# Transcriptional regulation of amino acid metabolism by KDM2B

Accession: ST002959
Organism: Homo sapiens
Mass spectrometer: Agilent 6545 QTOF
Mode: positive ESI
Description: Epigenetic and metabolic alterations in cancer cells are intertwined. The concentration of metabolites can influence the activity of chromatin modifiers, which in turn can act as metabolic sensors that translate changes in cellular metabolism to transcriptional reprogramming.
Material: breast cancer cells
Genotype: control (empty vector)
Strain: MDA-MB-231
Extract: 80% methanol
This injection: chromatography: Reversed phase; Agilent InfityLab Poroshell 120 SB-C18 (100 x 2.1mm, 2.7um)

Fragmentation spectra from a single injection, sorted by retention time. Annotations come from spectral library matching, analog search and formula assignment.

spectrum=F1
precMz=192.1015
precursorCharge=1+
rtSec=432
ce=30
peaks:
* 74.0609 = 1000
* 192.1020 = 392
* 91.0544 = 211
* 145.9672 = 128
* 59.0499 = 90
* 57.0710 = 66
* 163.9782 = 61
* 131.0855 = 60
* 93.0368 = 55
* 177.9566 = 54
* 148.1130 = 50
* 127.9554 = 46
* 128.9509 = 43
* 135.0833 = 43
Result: Ion formula C11H14NO2+; adduct and structure open. Likely class: Benzene and substituted derivatives. Possibly formed in the source.
Peak assignments: m/z 192.1020 precursor | m/z 148.1130 C10H14N+ (loss of CO2) | m/z 131.0855 C10H11+ (loss of CH3NO2) | m/z 91.0544 C7H7+ (loss of C4H7NO2) | m/z 74.0609 C3H8NO+ (loss of C8H6O) | m/z 59.0499 C3H7O+ (loss of C8H7NO) | m/z 57.0710 C4H9+ (loss of C7H5NO2)

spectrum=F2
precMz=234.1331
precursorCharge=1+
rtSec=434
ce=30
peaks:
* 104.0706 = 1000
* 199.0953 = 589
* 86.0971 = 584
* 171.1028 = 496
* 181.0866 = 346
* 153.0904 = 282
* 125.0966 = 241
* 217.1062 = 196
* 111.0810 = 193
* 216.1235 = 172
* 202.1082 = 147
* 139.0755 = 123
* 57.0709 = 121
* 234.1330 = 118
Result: Ion formula C10H20NO5+; adduct and structure open.
Peak assignments: m/z 234.1330 precursor | m/z 216.1235 C10H18NO4+ (loss of H2O) | m/z 202.1082 C9H16NO4+ (loss of CH4O) | m/z 181.0866 C10H13O3+ (loss of 2 H2O + NH3) | m/z 171.1028 C9H15O3+ (loss of CH5NO2) | m/z 139.0755 C8H11O2+ (loss of C2H9NO3) | m/z 125.0966 C8H13O+ (loss of C2H7NO4) | m/z 111.0810 C7H11O+ (loss of C3H9NO4) | m/z 57.0709 C4H9+ (loss of C6H11NO5)

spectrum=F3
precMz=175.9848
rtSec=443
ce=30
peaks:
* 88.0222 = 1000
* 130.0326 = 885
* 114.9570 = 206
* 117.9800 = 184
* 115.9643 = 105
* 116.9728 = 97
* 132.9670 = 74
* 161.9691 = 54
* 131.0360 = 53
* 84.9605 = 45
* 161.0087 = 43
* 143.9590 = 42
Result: No annotation.

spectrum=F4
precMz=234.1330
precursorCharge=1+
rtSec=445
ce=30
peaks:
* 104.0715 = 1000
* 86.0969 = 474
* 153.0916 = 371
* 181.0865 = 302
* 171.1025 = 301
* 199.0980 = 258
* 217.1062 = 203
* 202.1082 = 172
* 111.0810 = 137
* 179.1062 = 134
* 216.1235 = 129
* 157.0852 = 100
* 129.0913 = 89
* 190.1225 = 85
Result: Ion formula C10H20NO5+; adduct and structure open.
Peak assignments: m/z 216.1235 C10H18NO4+ (loss of H2O) | m/z 202.1082 C9H16NO4+ (loss of CH4O) | m/z 199.0980 C10H15O4+ (loss of H2O + NH3) | m/z 181.0865 C10H13O3+ (loss of 2 H2O + NH3) | m/z 171.1025 C9H15O3+ (loss of CH5NO2) | m/z 153.0916 C9H13O2+ (loss of CH7NO3) | m/z 129.0913 C7H13O2+ (loss of C3H7NO3) | m/z 111.0810 C7H11O+ (loss of C3H9NO4)

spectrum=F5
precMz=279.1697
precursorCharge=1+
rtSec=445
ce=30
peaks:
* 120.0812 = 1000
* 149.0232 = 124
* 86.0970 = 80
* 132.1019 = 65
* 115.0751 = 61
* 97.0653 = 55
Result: Putatively H-Phe-Leu-OH (C15H22N2O3, [M+H]+): CC(C)CC(NC(=O)C(N)Cc1ccccc1)C(=O)O Could also be Phenylalanylisoleucine (CCC(C)C(NC(=O)C(N)Cc1ccccc1)C(=O)O). Compound class: Organic acids and derivatives > Carboxylic acids and derivatives.
Peak assignments: m/z 132.1019 C6H14NO2+ (loss of C9H9NO) | m/z 120.0812 C8H10N+ (loss of C7H13NO3) | m/z 86.0970 C5H12N+ (loss of C10H11NO3)

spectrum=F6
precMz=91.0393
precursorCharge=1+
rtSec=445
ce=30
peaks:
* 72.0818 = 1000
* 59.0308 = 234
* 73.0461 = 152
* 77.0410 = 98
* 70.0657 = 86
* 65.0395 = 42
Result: Unknown.

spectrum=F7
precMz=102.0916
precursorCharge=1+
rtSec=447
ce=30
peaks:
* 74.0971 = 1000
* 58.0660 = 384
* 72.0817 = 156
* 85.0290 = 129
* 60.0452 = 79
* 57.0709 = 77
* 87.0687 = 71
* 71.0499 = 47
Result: Ion formula C5H12NO+; adduct and structure open.
Peak assignments: m/z 74.0971 C4H12N+ (loss of CO) | m/z 72.0817 C4H10N+ (loss of CH2O) | m/z 71.0499 C4H7O+ (loss of CH5N) | m/z 60.0452 C2H6NO+ (loss of C3H6) | m/z 58.0660 C3H8N+ (loss of C2H4O) | m/z 57.0709 C4H9+ (loss of CH3NO)

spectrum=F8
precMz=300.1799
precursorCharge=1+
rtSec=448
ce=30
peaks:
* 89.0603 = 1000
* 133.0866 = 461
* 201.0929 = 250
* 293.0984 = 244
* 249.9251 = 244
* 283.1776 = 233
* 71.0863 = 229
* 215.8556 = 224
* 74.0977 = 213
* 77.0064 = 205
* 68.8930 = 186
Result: Ion formula C15H26NO5+; adduct and structure open.
Peak assignments: m/z 133.0866 C6H13O3+ (loss of C9H13NO2) | m/z 89.0603 C4H9O2+ | m/z 74.0977 C4H12N+ | m/z 71.0863 C5H11+

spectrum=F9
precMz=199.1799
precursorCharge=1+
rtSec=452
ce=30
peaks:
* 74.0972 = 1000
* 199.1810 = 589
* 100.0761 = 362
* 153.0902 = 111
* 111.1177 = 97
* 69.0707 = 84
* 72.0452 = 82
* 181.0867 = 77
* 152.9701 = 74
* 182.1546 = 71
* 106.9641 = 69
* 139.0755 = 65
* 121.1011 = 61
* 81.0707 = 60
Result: Likely formula C11H22N2O ([M+H]+, ion C11H23N2O+). Likely class: Organic carbonic acids and derivatives.
Peak assignments: m/z 199.1810 precursor | m/z 182.1546 C11H20NO+ (loss of NH3) | m/z 121.1011 C9H13+ (loss of C2H10N2O) | m/z 111.1177 C8H15+ (loss of C3H8N2O) | m/z 100.0761 C5H10NO+ (loss of C6H13N) | m/z 81.0707 C6H9+ (loss of C5H14N2O) | m/z 74.0972 C4H12N+ (loss of C7H11NO) | m/z 72.0452 C3H6NO+ (loss of C8H17N) | m/z 69.0707 C5H9+ (loss of C6H14N2O)
Ranked candidates for C11H22N2O [M+H]+: 3-cyclohexyl-1,1-diethylurea, CCN(CC)C(=O)NC1CCCCC1 0.42 | 3-(cyclopentylmethyl)-1,1-diethylurea, CCN(CC)C(=O)NCC1CCCC1 0.06 | none of these 0.52

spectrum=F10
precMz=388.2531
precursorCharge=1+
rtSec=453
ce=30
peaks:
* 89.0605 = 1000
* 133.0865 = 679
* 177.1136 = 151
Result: Best structure, with high confidence: Octaethylene glycol, OCCOCCOCCOCCOCCOCCOCCOCCO (C16H34O9, [M+NH4]+). Likely class: Organooxygen compounds.
Peak assignments: m/z 177.1136 C8H17O4+ (*CCOCCOCCOCCO) | m/z 133.0865 C6H13O3+ (*CCOCCOCCO) | m/z 89.0605 C4H9O2+ (*CCOCCO)
Ranked candidates for C16H34O9 [M+NH4]+: Octaethylene glycol, OCCOCCOCCOCCOCCOCCOCCOCCO 0.91 | none of these 0.09

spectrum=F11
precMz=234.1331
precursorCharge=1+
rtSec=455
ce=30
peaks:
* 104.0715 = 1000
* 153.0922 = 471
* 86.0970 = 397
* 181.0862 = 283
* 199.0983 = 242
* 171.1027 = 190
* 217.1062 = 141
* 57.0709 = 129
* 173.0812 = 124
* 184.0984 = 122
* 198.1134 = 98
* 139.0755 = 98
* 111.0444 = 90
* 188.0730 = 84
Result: Ion formula C10H20NO5+; adduct and structure open.
Peak assignments: m/z 198.1134 C10H16NO3+ (loss of 2 H2O) | m/z 184.0984 C9H14NO3+ (loss of CH6O2) | m/z 181.0862 C10H13O3+ (loss of 2 H2O + NH3) | m/z 173.0812 C8H13O4+ (loss of C2H7NO) | m/z 171.1027 C9H15O3+ (loss of CH5NO2) | m/z 153.0922 C9H13O2+ (loss of CH7NO3) | m/z 139.0755 C8H11O2+ (loss of C2H9NO3) | m/z 111.0444 C6H7O2+ (loss of C4H13NO3) | m/z 57.0709 C4H9+ (loss of C6H11NO5)

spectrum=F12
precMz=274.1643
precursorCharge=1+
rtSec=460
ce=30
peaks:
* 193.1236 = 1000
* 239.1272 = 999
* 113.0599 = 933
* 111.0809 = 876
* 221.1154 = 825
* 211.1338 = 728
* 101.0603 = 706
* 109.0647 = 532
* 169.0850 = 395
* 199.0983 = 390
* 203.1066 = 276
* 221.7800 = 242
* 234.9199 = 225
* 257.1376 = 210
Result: Likely formula C13H20O5 ([M+NH4]+, ion C13H24NO5+).
Peak assignments: m/z 211.1338 C12H19O3+ (loss of CH5NO2) | m/z 203.1066 C13H15O2+ (loss of H9NO3) | m/z 193.1236 C12H17O2+ (loss of CH7NO3) | m/z 113.0599 C6H9O2+ (loss of C7H15NO3) | m/z 111.0809 C7H11O+ (loss of C6H13NO4) | m/z 109.0647 C7H9O+ (loss of C6H15NO4) | m/z 101.0603 C5H9O2+ (loss of C8H15NO3)

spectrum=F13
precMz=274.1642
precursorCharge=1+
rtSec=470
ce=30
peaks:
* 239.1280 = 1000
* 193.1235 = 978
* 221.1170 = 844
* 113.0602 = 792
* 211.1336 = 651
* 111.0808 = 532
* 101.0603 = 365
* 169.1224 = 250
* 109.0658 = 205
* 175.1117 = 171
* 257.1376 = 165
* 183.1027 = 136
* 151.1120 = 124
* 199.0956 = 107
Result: Likely formula C13H20O5 ([M+NH4]+, ion C13H24NO5+).
Peak assignments: m/z 239.1280 C13H19O4+ (loss of H2O + NH3) | m/z 211.1336 C12H19O3+ (loss of CH5NO2) | m/z 193.1235 C12H17O2+ (loss of CH7NO3) | m/z 183.1027 C10H15O3+ (loss of C3H9NO2) | m/z 175.1117 C12H15O+ (loss of CH9NO4) | m/z 169.1224 C10H17O2+ (loss of C3H7NO3) | m/z 151.1120 C10H15O+ (loss of C3H9NO4) | m/z 113.0602 C6H9O2+ (loss of C7H15NO3) | m/z 111.0808 C7H11O+ (loss of C6H13NO4) | m/z 109.0658 C7H9O+ (loss of C6H15NO4) | m/z 101.0603 C5H9O2+ (loss of C8H15NO3)
Ranked candidates for C13H20O5 [M+NH4]+: CC1CC(C)(C2OC(=O)C(C)C(O)C2C)OC1=O 0.37 | CC(=O)C1(C)CC2(O)CC(C)(C(C)=O)OC2(C)O1 0.08 | none of these 0.55

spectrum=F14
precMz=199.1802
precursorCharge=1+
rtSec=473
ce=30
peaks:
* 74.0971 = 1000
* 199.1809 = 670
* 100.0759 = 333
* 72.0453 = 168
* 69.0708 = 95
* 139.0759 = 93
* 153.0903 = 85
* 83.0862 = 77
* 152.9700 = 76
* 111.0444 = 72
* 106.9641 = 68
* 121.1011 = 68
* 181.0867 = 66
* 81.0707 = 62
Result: Likely formula C11H22N2O ([M+H]+, ion C11H23N2O+). Likely class: Organic carbonic acids and derivatives.
Peak assignments: m/z 199.1809 precursor | m/z 121.1011 C9H13+ (loss of C2H10N2O) | m/z 100.0759 C5H10NO+ (loss of C6H13N) | m/z 83.0862 C6H11+ (loss of C5H12N2O) | m/z 81.0707 C6H9+ (loss of C5H14N2O) | m/z 74.0971 C4H12N+ (loss of C7H11NO) | m/z 72.0453 C3H6NO+ (loss of C8H17N) | m/z 69.0708 C5H9+ (loss of C6H14N2O)
Ranked candidates for C11H22N2O [M+H]+: 3-cyclohexyl-1,1-diethylurea, CCN(CC)C(=O)NC1CCCCC1 0.16 | none of these 0.84

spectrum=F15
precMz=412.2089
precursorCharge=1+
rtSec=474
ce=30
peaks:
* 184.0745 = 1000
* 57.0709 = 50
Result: Unknown.

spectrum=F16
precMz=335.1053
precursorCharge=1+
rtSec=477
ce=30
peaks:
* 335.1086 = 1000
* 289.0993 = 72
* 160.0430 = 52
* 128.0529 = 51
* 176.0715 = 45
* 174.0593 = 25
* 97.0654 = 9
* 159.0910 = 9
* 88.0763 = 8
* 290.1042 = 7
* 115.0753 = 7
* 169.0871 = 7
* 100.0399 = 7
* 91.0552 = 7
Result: C16H18N2O4S, seen as [M+H]+. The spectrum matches Penicillin G, CC1(C)SC2C(NC(=O)Cc3ccccc3)C(=O)N2C1C(=O)O (MSI level 2). A positional isomer or stereoisomer could give the same spectrum. (Carboxylic acids and derivatives).
Peak assignments: m/z 335.1086 precursor | m/z 176.0715 C10H10NO2+ (loss of C6H9NO2S) | m/z 174.0593 C7H12NO2S+ (loss of C9H7NO2) | m/z 160.0430 C6H10NO2S+ (loss of C10H9NO2) | m/z 128.0529 C6H10NS+ | m/z 100.0399 C4H6NO2+

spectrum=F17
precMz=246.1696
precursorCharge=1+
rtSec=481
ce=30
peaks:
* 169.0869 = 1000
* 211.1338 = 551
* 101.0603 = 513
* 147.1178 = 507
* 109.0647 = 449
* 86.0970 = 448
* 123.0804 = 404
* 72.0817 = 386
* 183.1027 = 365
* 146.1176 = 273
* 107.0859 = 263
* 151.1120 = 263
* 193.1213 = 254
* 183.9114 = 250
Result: Ion formula C12H24NO4+; adduct and structure open.
Peak assignments: m/z 211.1338 C12H19O3+ (loss of H2O + NH3) | m/z 183.1027 C10H15O3+ (loss of C2H9NO) | m/z 169.0869 C9H13O3+ (loss of C3H11NO) | m/z 151.1120 C10H15O+ (loss of C2H9NO3) | m/z 147.1178 C11H15+ (loss of CH9NO4) | m/z 123.0804 C8H11O+ (loss of C4H13NO3) | m/z 109.0647 C7H9O+ (loss of C5H15NO3) | m/z 107.0859 C8H11+ (loss of C4H13NO4) | m/z 101.0603 C5H9O2+ (loss of C7H15NO2)

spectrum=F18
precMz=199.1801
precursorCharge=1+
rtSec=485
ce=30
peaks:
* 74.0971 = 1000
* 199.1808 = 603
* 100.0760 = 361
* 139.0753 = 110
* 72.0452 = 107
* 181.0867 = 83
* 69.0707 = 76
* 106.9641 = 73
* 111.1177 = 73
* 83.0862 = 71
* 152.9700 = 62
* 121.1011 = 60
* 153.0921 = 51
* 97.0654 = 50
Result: Likely formula C11H22N2O ([M+H]+, ion C11H23N2O+). Likely class: Organic carbonic acids and derivatives.
Peak assignments: m/z 199.1808 precursor | m/z 121.1011 C9H13+ (loss of C2H10N2O) | m/z 111.1177 C8H15+ (loss of C3H8N2O) | m/z 100.0760 C5H10NO+ (loss of C6H13N) | m/z 97.0654 C6H9O+ (loss of C5H14N2) | m/z 83.0862 C6H11+ (loss of C5H12N2O) | m/z 74.0971 C4H12N+ (loss of C7H11NO) | m/z 72.0452 C3H6NO+ (loss of C8H17N) | m/z 69.0707 C5H9+ (loss of C6H14N2O)
Ranked candidates for C11H22N2O [M+H]+: 3-cyclohexyl-1,1-diethylurea, CCN(CC)C(=O)NC1CCCCC1 0.16 | none of these 0.84

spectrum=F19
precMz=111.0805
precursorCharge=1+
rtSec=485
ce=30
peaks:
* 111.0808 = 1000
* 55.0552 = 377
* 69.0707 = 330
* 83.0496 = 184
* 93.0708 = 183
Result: Likely formula C7H10O ([M+H]+, ion C7H11O+).
Peak assignments: m/z 111.0808 precursor | m/z 93.0708 C7H9+ (loss of H2O) | m/z 83.0496 C5H7O+ (loss of C2H4) | m/z 69.0707 C5H9+ (loss of C2H2O) | m/z 55.0552 C4H7+ (loss of C3H4O)

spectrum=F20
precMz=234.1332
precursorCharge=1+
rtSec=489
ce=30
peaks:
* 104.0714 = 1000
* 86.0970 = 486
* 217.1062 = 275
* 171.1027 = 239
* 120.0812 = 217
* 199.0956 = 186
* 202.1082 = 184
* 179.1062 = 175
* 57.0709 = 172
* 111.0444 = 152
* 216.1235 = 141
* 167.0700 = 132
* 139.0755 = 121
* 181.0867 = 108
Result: Ion formula C10H20NO5+; adduct and structure open.
Peak assignments: m/z 216.1235 C10H18NO4+ (loss of H2O) | m/z 202.1082 C9H16NO4+ (loss of CH4O) | m/z 181.0867 C10H13O3+ (loss of 2 H2O + NH3) | m/z 171.1027 C9H15O3+ (loss of CH5NO2) | m/z 167.0700 C9H11O3+ (loss of CH9NO2) | m/z 139.0755 C8H11O2+ (loss of C2H9NO3) | m/z 111.0444 C6H7O2+ (loss of C4H13NO3) | m/z 57.0709 C4H9+ (loss of C6H11NO5)

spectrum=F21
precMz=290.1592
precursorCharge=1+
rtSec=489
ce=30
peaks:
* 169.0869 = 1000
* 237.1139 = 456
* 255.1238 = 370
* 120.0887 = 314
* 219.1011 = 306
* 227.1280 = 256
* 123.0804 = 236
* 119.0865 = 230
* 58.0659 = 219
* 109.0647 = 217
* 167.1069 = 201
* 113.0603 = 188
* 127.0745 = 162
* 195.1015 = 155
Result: Ion formula C13H24NO6+; adduct and structure open.
Peak assignments: m/z 255.1238 C13H19O5+ (loss of H2O + NH3) | m/z 237.1139 C13H17O4+ (loss of 2 H2O + NH3) | m/z 227.1280 C12H19O4+ (loss of CH5NO2) | m/z 195.1015 C11H15O3+ (loss of C2H9NO3) | m/z 169.0869 C9H13O3+ (loss of C4H11NO3) | m/z 167.1069 C10H15O2+ (loss of C3H9NO4) | m/z 123.0804 C8H11O+ (loss of C5H13NO5) | m/z 119.0865 C9H11+ (loss of C4H13NO6) | m/z 113.0603 C6H9O2+ (loss of C7H15NO4) | m/z 109.0647 C7H9O+ (loss of C6H15NO5)

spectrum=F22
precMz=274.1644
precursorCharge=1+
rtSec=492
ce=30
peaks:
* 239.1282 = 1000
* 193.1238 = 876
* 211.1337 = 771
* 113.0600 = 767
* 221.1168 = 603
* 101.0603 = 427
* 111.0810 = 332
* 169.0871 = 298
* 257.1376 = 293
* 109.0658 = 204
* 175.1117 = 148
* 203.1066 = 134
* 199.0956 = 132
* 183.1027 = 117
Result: Likely formula C13H20O5 ([M+NH4]+, ion C13H24NO5+).
Peak assignments: m/z 239.1282 C13H19O4+ (loss of H2O + NH3) | m/z 211.1337 C12H19O3+ (loss of CH5NO2) | m/z 203.1066 C13H15O2+ (loss of H9NO3) | m/z 193.1238 C12H17O2+ (loss of CH7NO3) | m/z 183.1027 C10H15O3+ (loss of C3H9NO2) | m/z 175.1117 C12H15O+ (loss of CH9NO4) | m/z 169.0871 C9H13O3+ (loss of C4H11NO2) | m/z 113.0600 C6H9O2+ (loss of C7H15NO3) | m/z 111.0810 C7H11O+ (loss of C6H13NO4) | m/z 109.0658 C7H9O+ (loss of C6H15NO4) | m/z 101.0603 C5H9O2+ (loss of C8H15NO3)
Ranked candidates for C13H20O5 [M+NH4]+: CC1CC(C)(C2OC(=O)C(C)C(O)C2C)OC1=O 0.37 | CC(=O)C1(C)CC2(O)CC(C)(C(C)=O)OC2(C)O1 0.08 | none of these 0.55

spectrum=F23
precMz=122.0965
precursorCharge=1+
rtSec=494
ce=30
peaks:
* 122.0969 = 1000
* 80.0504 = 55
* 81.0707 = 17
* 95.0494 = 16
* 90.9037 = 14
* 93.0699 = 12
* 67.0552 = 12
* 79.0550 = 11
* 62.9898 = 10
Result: Ion formula C8H12N+; adduct and structure open.
Peak assignments: m/z 122.0969 precursor | m/z 93.0699 C7H9+ (loss of CH3N) | m/z 81.0707 C6H9+ (loss of C2H3N) | m/z 80.0504 C5H6N+ (loss of C3H6) | m/z 79.0550 C6H7+ (loss of C2H5N) | m/z 67.0552 C5H7+ (loss of C3H5N)

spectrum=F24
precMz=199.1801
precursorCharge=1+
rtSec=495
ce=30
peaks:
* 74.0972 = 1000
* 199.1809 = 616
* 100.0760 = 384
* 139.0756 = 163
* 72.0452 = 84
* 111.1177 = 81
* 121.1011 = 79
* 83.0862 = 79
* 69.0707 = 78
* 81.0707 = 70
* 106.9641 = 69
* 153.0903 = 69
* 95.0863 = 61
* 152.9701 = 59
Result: Likely formula C11H22N2O ([M+H]+, ion C11H23N2O+). Likely class: Organic carbonic acids and derivatives.
Peak assignments: m/z 199.1809 precursor | m/z 121.1011 C9H13+ (loss of C2H10N2O) | m/z 111.1177 C8H15+ (loss of C3H8N2O) | m/z 100.0760 C5H10NO+ (loss of C6H13N) | m/z 95.0863 C7H11+ (loss of C4H12N2O) | m/z 83.0862 C6H11+ (loss of C5H12N2O) | m/z 81.0707 C6H9+ (loss of C5H14N2O) | m/z 74.0972 C4H12N+ (loss of C7H11NO) | m/z 72.0452 C3H6NO+ (loss of C8H17N) | m/z 69.0707 C5H9+ (loss of C6H14N2O)
Ranked candidates for C11H22N2O [M+H]+: 3-cyclohexyl-1,1-diethylurea, CCN(CC)C(=O)NC1CCCCC1 0.42 | 3-(cyclopentylmethyl)-1,1-diethylurea, CCN(CC)C(=O)NCC1CCCC1 0.06 | none of these 0.52

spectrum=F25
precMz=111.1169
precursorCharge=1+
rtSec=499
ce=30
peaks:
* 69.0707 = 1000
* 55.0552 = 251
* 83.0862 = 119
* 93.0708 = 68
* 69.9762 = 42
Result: Ion formula C8H15+; adduct and structure open.
Peak assignments: m/z 83.0862 C6H11+ (loss of C2H4) | m/z 69.0707 C5H9+ (loss of C3H6) | m/z 55.0552 C4H7+ (loss of C4H8)

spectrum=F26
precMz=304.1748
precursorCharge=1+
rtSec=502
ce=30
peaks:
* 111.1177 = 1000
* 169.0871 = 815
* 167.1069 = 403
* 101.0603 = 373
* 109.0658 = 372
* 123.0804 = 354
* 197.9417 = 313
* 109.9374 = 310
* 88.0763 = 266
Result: Best ion formula, uncertain: C14H26NO6+.
Peak assignments: m/z 169.0871 C9H13O3+ (loss of C5H13NO3) | m/z 167.1069 C10H15O2+ (loss of C4H11NO4) | m/z 123.0804 C8H11O+ (loss of C6H15NO5) | m/z 111.1177 C8H15+ (loss of C6H11NO6) | m/z 109.0658 C7H9O+ (loss of C7H17NO5) | m/z 101.0603 C5H9O2+

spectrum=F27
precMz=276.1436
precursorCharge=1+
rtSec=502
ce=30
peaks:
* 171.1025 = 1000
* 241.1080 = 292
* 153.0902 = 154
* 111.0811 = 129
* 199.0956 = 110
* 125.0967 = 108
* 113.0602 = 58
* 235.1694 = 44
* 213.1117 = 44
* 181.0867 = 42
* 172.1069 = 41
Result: Likely formula C12H18O6 ([M+NH4]+, ion C12H22NO6+).
Peak assignments: m/z 241.1080 C12H17O5+ (loss of H2O + NH3) | m/z 181.0867 C10H13O3+ (loss of C2H9NO3) | m/z 171.1025 C9H15O3+ (loss of C3H7NO3) | m/z 125.0967 C8H13O+ (loss of C4H9NO5) | m/z 113.0602 C6H9O2+ (loss of C6H13NO4) | m/z 111.0811 C7H11O+ (loss of C5H11NO5)

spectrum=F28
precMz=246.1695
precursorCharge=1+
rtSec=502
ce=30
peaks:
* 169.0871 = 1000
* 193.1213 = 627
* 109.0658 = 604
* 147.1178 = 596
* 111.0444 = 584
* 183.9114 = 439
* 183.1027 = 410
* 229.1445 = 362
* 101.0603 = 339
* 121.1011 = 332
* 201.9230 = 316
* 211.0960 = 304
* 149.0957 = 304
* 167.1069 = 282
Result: Ion formula C12H24NO4+; adduct and structure open.
Peak assignments: m/z 229.1445 C12H21O4+ (loss of NH3) | m/z 183.1027 C10H15O3+ (loss of C2H9NO) | m/z 169.0871 C9H13O3+ (loss of C3H11NO) | m/z 167.1069 C10H15O2+ (loss of C2H9NO2) | m/z 149.0957 C10H13O+ (loss of C2H11NO3) | m/z 147.1178 C11H15+ (loss of CH9NO4) | m/z 121.1011 C9H13+ (loss of C3H11NO4) | m/z 111.0444 C6H7O2+ (loss of C6H17NO2) | m/z 109.0658 C7H9O+ (loss of C5H15NO3) | m/z 101.0603 C5H9O2+ (loss of C7H15NO2)

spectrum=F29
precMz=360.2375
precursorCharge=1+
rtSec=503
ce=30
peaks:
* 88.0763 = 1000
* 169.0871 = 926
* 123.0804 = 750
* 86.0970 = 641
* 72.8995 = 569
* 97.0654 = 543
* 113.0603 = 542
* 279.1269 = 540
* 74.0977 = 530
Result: Best ion formula, uncertain: C18H34NO6+.
Peak assignments: m/z 169.0871 C9H13O3+ (loss of C9H21NO3) | m/z 123.0804 C8H11O+ | m/z 113.0603 C6H9O2+ | m/z 97.0654 C6H9O+ | m/z 88.0763 C4H10NO+ | m/z 86.0970 C5H12N+ | m/z 74.0977 C4H12N+

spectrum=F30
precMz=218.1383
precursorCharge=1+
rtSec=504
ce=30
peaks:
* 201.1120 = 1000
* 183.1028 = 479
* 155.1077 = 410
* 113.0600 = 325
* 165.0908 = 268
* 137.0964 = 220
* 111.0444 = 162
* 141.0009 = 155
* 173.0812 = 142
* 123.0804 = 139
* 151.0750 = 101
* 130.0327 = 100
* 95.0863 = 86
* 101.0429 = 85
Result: Likely formula C10H16O4 ([M+NH4]+, ion C10H20NO4+).
Peak assignments: m/z 201.1120 C10H17O4+ (loss of NH3) | m/z 183.1028 C10H15O3+ (loss of H2O + NH3) | m/z 173.0812 C8H13O4+ (loss of C2H7N) | m/z 165.0908 C10H13O2+ (loss of 2 H2O + NH3) | m/z 155.1077 C9H15O2+ (loss of CH5NO2) | m/z 151.0750 C9H11O2+ (loss of CH9NO2) | m/z 137.0964 C9H13O+ (loss of CH7NO3) | m/z 123.0804 C8H11O+ (loss of C2H9NO3) | m/z 113.0600 C6H9O2+ (loss of C4H11NO2) | m/z 111.0444 C6H7O2+ (loss of C4H13NO2) | m/z 95.0863 C7H11+ (loss of C3H9NO4)
Ranked candidates for C10H16O4 [M+NH4]+: Camphoric acid, CC1(C(=O)O)CCC(C(=O)O)C1(C)C 0.37 | 5,7-dioxodecanoic acid, CCCC(=O)CC(=O)CCCC(=O)O 0.05 | 2-[1-(carboxymethyl)cyclohexyl]acetic acid, O=C(O)CC1(CC(=O)O)CCCCC1 0.03 | none of these 0.55

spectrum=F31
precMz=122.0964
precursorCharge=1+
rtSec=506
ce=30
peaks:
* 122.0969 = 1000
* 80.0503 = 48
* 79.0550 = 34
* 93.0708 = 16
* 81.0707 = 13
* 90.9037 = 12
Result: Ion formula C8H12N+; adduct and structure open.
Peak assignments: m/z 122.0969 precursor | m/z 93.0708 C7H9+ (loss of CH3N) | m/z 81.0707 C6H9+ (loss of C2H3N) | m/z 80.0503 C5H6N+ (loss of C3H6) | m/z 79.0550 C6H7+ (loss of C2H5N)

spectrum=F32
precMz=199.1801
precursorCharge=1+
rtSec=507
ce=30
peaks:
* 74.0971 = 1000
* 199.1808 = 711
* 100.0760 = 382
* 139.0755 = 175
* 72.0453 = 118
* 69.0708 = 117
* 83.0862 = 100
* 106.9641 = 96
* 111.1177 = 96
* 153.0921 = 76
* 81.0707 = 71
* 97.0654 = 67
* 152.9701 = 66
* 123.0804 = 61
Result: Likely formula C11H22N2O ([M+H]+, ion C11H23N2O+). Likely class: Organic carbonic acids and derivatives.
Peak assignments: m/z 199.1808 precursor | m/z 111.1177 C8H15+ (loss of C3H8N2O) | m/z 100.0760 C5H10NO+ (loss of C6H13N) | m/z 97.0654 C6H9O+ (loss of C5H14N2) | m/z 83.0862 C6H11+ (loss of C5H12N2O) | m/z 81.0707 C6H9+ (loss of C5H14N2O) | m/z 74.0971 C4H12N+ (loss of C7H11NO) | m/z 72.0453 C3H6NO+ (loss of C8H17N) | m/z 69.0708 C5H9+ (loss of C6H14N2O)
Ranked candidates for C11H22N2O [M+H]+: 3-cyclohexyl-1,1-diethylurea, CCN(CC)C(=O)NC1CCCCC1 0.16 | none of these 0.84

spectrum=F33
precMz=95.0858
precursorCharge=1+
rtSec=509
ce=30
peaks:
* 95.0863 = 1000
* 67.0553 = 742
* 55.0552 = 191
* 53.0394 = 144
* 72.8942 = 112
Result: Ion formula C7H11+; adduct and structure open.
Peak assignments: m/z 95.0863 precursor | m/z 67.0553 C5H7+ (loss of C2H4) | m/z 55.0552 C4H7+ (loss of C3H4) | m/z 53.0394 C4H5+ (loss of C3H6)
